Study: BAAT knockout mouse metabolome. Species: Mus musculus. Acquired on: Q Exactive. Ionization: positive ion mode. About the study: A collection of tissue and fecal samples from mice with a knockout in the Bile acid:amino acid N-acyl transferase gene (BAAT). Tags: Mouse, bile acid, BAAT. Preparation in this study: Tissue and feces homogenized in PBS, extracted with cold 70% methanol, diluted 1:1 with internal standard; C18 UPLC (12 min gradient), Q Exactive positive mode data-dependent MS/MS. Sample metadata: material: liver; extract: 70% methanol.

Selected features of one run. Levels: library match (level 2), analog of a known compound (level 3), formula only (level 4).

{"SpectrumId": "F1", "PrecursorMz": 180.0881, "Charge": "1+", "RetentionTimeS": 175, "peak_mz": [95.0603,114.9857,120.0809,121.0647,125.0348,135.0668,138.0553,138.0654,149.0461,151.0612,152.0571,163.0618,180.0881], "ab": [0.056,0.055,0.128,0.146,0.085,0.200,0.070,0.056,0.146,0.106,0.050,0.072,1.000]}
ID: The ion is C7H10N5O+. (p = 0.93).
Possible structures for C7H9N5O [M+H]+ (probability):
- 2-amino-6-methyl-7,8-dihydro-3H-pteridin-4-one, CC1=Nc2c(nc(N)[nH]c2=O)NC1 (0.06)
- 2-amino-8-methyl-3,7-dihydropteridin-4-one, CN1CC=Nc2c1nc(N)[nH]c2=O (0.04)
- 2-amino-6-methyl-3,5-dihydropyrimido[4,5-d]pyrimidin-4-one, CN1C=Nc2nc(N)[nH]c(=O)c2C1 (0.04)
- none of these (0.86)
Annotated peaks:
- 180.0881: C7H10N5O+ precursor
- 163.0618: C7H7N4O+ (NH3 lost)
- 152.0571: C5H6N5O+ (C2H4 lost)
- 151.0612: C6H7N4O+ (CH3N lost)
- 149.0461: C6H5N4O+ (CH5N lost)
- 138.0654: C6H8N3O+ (CH2N2 lost)
- 135.0668: C6H7N4+ (CH3NO lost)
- 95.0603: C5H7N2+ (C2H3N3O lost)

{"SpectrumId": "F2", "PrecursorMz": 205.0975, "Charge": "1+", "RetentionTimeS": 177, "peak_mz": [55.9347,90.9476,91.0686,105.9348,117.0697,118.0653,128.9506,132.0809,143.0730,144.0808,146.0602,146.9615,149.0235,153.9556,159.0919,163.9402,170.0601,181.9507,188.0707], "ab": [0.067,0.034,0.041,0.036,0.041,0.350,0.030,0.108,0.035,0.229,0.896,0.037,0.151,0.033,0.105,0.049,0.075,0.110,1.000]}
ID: Tryptophan, C11H12N2O2, [M+H]+, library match (level 2). SMILES NC(Cc1c[nH]c2ccccc12)C(=O)O Alternative with the same formula: O=C(O)CNCc1c[nH]c2ccccc12. (Indoles and derivatives).
Annotated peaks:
- 188.0707: C11H10NO2+ (NH3 lost)
- 170.0601: C11H8NO+ (H2O + NH3 lost)
- 159.0919: C10H11N2+ (CH2O2 lost)
- 146.0602: C9H8NO+ (C2H5NO lost)
- 144.0808: C10H10N+ (CH3NO2 lost)
- 132.0809: C9H10N+ (C2H3NO2 lost)
- 118.0653: C8H8N+ (C3H5NO2 lost)
- 117.0697: C9H9+ (C2H4N2O2 lost)

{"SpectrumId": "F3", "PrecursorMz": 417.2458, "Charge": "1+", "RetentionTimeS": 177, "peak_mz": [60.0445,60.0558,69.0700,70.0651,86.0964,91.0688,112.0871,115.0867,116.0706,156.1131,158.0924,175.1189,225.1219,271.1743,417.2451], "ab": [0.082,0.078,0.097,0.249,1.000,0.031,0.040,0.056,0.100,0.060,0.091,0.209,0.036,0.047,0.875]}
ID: C17H33N6O6+; most likely C17H32N6O6 as [M+H]+. No structure assigned. (p = 0.99).
Annotated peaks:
- 417.2451: C17H33N6O6+ precursor
- 175.1189: C6H15N4O2+
- 158.0924: C6H12N3O2+
- 156.1131: C7H14N3O+
- 116.0706: C5H10NO2+
- 115.0867: C5H11N2O+
- 86.0964: C5H12N+
- 70.0651: C4H8N+
- 69.0700: C5H9+
- 60.0445: C2H6NO+

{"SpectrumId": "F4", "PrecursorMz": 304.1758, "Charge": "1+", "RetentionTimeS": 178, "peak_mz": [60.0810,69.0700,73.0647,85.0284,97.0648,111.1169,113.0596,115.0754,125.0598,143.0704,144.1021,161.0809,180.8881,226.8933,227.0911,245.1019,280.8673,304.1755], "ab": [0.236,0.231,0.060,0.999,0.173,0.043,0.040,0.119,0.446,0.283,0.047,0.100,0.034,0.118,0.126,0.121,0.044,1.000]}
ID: acylcarnitine; CAR 7:1;O2; C14H25NO6; [M+H]+.
Annotated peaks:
- 304.1755: C14H26NO6+ precursor
- 245.1019: C11H17O6+ (C3H9N lost)
- 227.0911: C11H15O5+ (C3H11NO lost)
- 161.0809: C7H13O4+
- 144.1021: C7H14NO2+
- 143.0704: C7H11O3+
- 125.0598: C7H9O2+
- 115.0754: C6H11O2+
- 111.1169: C8H15+
- 97.0648: C6H9O+
- 85.0284: C4H5O2+
- 73.0647: C4H9O+
- 69.0700: C5H9+
- 60.0810: C3H10N+

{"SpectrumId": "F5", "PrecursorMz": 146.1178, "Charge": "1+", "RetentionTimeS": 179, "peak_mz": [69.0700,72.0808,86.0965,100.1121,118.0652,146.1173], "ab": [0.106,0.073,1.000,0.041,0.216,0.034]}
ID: The ion is C7H16NO2+. Class: Carboxylic acids and derivatives. (p = 1.00).
Annotated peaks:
- 146.1173: C7H16NO2+ precursor
- 100.1121: C6H14N+ (CH2O2 lost)
- 86.0965: C5H12N+ (C2H4O2 lost)
- 72.0808: C4H10N+ (C3H6O2 lost)
- 69.0700: C5H9+ (C2H7NO2 lost)

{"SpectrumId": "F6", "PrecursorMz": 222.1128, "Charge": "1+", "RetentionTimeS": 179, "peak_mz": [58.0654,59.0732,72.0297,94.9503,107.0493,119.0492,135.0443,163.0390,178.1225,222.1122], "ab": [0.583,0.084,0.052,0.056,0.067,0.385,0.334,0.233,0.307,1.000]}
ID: The ion is C12H16NO3+. (p = 1.00).
Annotated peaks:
- 222.1122: C12H16NO3+ precursor
- 178.1225: C11H16NO+ (CO2 lost)
- 163.0390: C9H7O3+ (C3H9N lost)
- 135.0443: C8H7O2+ (C4H9NO lost)
- 119.0492: C8H7O+
- 107.0493: C7H7O+
- 58.0654: C3H8N+

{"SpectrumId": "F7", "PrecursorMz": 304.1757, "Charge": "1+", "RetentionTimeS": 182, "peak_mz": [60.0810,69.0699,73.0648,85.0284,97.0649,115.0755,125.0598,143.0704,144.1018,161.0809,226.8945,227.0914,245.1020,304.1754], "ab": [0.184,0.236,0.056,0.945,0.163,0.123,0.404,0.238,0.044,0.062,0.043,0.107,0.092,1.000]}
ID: [M+H]+ of CAR 7:1;O2, C14H25NO6 (rule-based lipid annotation).
Annotated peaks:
- 304.1754: C14H26NO6+ precursor
- 245.1020: C11H17O6+ (C3H9N lost)
- 227.0914: C11H15O5+ (C3H11NO lost)
- 161.0809: C7H13O4+
- 144.1018: C7H14NO2+
- 143.0704: C7H11O3+
- 125.0598: C7H9O2+
- 115.0755: C6H11O2+
- 97.0649: C6H9O+
- 85.0284: C4H5O2+
- 73.0648: C4H9O+
- 69.0699: C5H9+
- 60.0810: C3H10N+

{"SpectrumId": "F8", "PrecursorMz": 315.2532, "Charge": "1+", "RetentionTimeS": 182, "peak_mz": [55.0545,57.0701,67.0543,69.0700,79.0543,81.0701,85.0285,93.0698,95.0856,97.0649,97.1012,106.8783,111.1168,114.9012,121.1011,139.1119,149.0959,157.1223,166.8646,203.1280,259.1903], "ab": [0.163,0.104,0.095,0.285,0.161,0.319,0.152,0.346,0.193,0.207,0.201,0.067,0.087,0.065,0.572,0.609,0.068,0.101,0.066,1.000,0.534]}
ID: Neutral formula C18H34O4 ([M+H]+); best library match Dibutyl sebacate, SMILES C(CC)COC(=O)CCCCCCCCC(=O)OCCCC. Class: Lipids and lipid-like molecules / Fatty Acyls.
Annotated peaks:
- 259.1903: C14H27O4+ (C4H8 lost)
- 203.1280: C10H19O4+
- 157.1223: C9H17O2+
- 149.0959: C10H13O+
- 139.1119: C9H15O+
- 121.1011: C9H13+
- 111.1168: C8H15+
- 97.1012: C7H13+
- 97.0649: C6H9O+
- 95.0856: C7H11+
- 93.0698: C7H9+
- 81.0701: C6H9+
- 79.0543: C6H7+
- 69.0700: C5H9+
- 67.0543: C5H7+
- 57.0701: C4H9+
- 55.0545: C4H7+

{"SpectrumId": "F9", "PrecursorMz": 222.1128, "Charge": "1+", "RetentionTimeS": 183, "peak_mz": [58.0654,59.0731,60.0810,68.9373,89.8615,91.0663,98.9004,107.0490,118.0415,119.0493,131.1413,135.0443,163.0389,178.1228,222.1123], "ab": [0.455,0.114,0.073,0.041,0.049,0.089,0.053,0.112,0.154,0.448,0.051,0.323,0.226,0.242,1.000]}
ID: The ion is C12H16NO3+. (p = 1.00).
Annotated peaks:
- 222.1123: C12H16NO3+ precursor
- 178.1228: C11H16NO+ (CO2 lost)
- 163.0389: C9H7O3+ (C3H9N lost)
- 135.0443: C8H7O2+ (C4H9NO lost)
- 119.0493: C8H7O+
- 118.0415: C8H6O+•
- 107.0490: C7H7O+
- 60.0810: C3H10N+
- 58.0654: C3H8N+

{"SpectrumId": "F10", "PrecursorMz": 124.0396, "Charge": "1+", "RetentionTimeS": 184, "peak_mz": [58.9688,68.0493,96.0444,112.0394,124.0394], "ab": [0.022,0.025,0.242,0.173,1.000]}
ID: The ion is C6H6NO2+. (p = 0.98).
Possible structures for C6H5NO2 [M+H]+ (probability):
- 5-hydroxypyridine-2-carbaldehyde, O=Cc1ccc(O)cn1 (0.10)
- 3-hydroxypyridine-2-carbaldehyde, O=Cc1ncccc1O (0.04)
- 4-oxo-1H-pyridine-2-carbaldehyde, O=Cc1cc(=O)cc[nH]1 (0.04)
- [1,3]dioxolo[4,5-b]pyridine, c1cnc2c(c1)OCO2 (0.04)
- none of these (0.78)
Annotated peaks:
- 124.0394: C6H6NO2+ precursor
- 96.0444: C5H6NO+ (CO lost)
- 68.0493: C4H6N+ (C2O2 lost)

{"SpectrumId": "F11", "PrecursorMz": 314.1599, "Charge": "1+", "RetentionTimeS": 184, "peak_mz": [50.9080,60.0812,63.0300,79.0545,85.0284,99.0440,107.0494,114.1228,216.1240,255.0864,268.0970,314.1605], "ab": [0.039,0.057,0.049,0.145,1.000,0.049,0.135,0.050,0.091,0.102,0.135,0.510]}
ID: The ion is C15H24NO6+. Class: Fatty Acyls. (p = 1.00).
Annotated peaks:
- 314.1605: C15H24NO6+ precursor
- 255.0864: C12H15O6+ (C3H9N lost)
- 216.1240: C10H18NO4+ (C5H6O2 lost)
- 107.0494: C7H7O+
- 99.0440: C5H7O2+
- 85.0284: C4H5O2+
- 79.0545: C6H7+
- 60.0812: C3H10N+

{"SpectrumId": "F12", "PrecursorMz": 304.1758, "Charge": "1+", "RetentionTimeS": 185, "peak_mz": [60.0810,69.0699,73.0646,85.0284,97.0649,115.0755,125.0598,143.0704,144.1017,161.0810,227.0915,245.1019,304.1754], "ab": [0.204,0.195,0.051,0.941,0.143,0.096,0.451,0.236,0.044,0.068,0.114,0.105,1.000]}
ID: CAR 7:1;O2, C14H25NO6, [M+H]+; acylcarnitine by its class-specific fragments.
Annotated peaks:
- 304.1754: C14H26NO6+ precursor
- 245.1019: C11H17O6+ (C3H9N lost)
- 227.0915: C11H15O5+ (C3H11NO lost)
- 161.0810: C7H13O4+
- 144.1017: C7H14NO2+
- 143.0704: C7H11O3+
- 125.0598: C7H9O2+
- 115.0755: C6H11O2+
- 97.0649: C6H9O+
- 85.0284: C4H5O2+
- 73.0646: C4H9O+
- 69.0699: C5H9+
- 60.0810: C3H10N+

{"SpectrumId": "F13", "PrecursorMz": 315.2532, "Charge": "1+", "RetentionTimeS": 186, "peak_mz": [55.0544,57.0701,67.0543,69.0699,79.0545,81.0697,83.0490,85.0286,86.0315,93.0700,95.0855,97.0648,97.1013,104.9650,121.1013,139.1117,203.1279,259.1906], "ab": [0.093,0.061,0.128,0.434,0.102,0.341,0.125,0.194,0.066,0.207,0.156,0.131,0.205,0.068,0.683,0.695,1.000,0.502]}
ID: Neutral formula C18H34O4 ([M+H]+); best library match Dibutyl sebacate, SMILES CCCCOC(=O)CCCCCCCCC(=O)OCCCC. Stereochemistry is not determined. Compound class: Fatty Acyls.
Annotated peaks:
- 259.1906: C14H27O4+ (C4H8 lost)
- 203.1279: C10H19O4+
- 139.1117: C9H15O+
- 121.1013: C9H13+
- 97.1013: C7H13+
- 97.0648: C6H9O+
- 95.0855: C7H11+
- 93.0700: C7H9+
- 83.0490: C5H7O+
- 81.0697: C6H9+
- 79.0545: C6H7+
- 69.0699: C5H9+
- 67.0543: C5H7+
- 57.0701: C4H9+
- 55.0544: C4H7+

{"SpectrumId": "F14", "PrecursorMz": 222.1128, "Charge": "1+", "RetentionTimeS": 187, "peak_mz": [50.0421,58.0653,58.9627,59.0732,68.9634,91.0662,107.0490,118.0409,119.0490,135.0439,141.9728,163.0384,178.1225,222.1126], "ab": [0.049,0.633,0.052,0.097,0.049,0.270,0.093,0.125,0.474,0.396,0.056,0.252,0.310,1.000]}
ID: The ion is C12H16NO3+. (p = 1.00).
Annotated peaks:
- 222.1126: C12H16NO3+ precursor
- 178.1225: C11H16NO+ (CO2 lost)
- 163.0384: C9H7O3+ (C3H9N lost)
- 135.0439: C8H7O2+ (C4H9NO lost)
- 119.0490: C8H7O+
- 118.0409: C8H6O+•
- 107.0490: C7H7O+
- 58.0653: C3H8N+

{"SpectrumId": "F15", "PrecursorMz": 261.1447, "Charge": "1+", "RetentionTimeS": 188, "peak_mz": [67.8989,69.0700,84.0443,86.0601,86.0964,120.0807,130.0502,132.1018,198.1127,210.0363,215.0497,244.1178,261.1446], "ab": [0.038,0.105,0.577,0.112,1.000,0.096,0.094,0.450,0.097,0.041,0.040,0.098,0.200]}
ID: Level 2: gamma-Glutamylleucine | C11H20N2O5 | [M+H]+ | CC(C)CC(N=C(O)CCC(N)C(=O)O)C(=O)O No standard was run, so an isomer is possible. Compound class: Organic acids and derivatives / Carboxylic acids and derivatives.
Annotated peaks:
- 261.1446: C11H21N2O5+ precursor
- 244.1178: C11H18NO5+ (NH3 lost)
- 198.1127: C10H16NO3+ (CH5NO2 lost)
- 132.1018: C6H14NO2+
- 130.0502: C5H8NO3+
- 86.0964: C5H12N+
- 86.0601: C4H8NO+
- 84.0443: C4H6NO+

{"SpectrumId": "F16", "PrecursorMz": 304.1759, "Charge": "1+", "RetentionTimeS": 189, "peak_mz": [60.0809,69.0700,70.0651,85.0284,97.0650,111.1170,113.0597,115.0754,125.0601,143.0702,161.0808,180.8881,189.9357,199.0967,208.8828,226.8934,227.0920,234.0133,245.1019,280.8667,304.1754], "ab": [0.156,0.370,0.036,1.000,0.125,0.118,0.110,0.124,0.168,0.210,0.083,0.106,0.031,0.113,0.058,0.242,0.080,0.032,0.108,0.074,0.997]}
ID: Level 3: CAR 7:1;O2 | C14H25NO6 | [M+H]+.
Annotated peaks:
- 304.1754: C14H26NO6+ precursor
- 245.1019: C11H17O6+ (C3H9N lost)
- 227.0920: C11H15O5+ (C3H11NO lost)
- 199.0967: C10H15O4+
- 161.0808: C7H13O4+
- 143.0702: C7H11O3+
- 125.0601: C7H9O2+
- 115.0754: C6H11O2+
- 113.0597: C6H9O2+
- 111.1170: C8H15+
- 97.0650: C6H9O+
- 85.0284: C4H5O2+
- 69.0700: C5H9+
- 60.0809: C3H10N+

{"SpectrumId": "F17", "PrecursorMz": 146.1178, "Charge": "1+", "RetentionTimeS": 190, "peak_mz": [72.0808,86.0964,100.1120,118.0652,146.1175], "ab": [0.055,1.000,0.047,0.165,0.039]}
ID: The ion is C7H16NO2+. (p = 1.00).
Annotated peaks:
- 146.1175: C7H16NO2+ precursor
- 100.1120: C6H14N+ (CH2O2 lost)
- 86.0964: C5H12N+ (C2H4O2 lost)
- 72.0808: C4H10N+ (C3H6O2 lost)

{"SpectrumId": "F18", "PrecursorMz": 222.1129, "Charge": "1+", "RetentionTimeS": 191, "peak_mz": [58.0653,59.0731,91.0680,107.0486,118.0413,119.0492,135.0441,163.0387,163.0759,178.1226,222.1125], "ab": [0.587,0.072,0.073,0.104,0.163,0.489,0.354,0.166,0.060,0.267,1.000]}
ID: The ion is C12H16NO3+. (p = 1.00).
Annotated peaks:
- 222.1125: C12H16NO3+ precursor
- 178.1226: C11H16NO+ (CO2 lost)
- 163.0759: C10H11O2+ (C2H5NO lost)
- 163.0387: C9H7O3+ (C3H9N lost)
- 135.0441: C8H7O2+ (C4H9NO lost)
- 119.0492: C8H7O+
- 118.0413: C8H6O+•
- 107.0486: C7H7O+
- 58.0653: C3H8N+
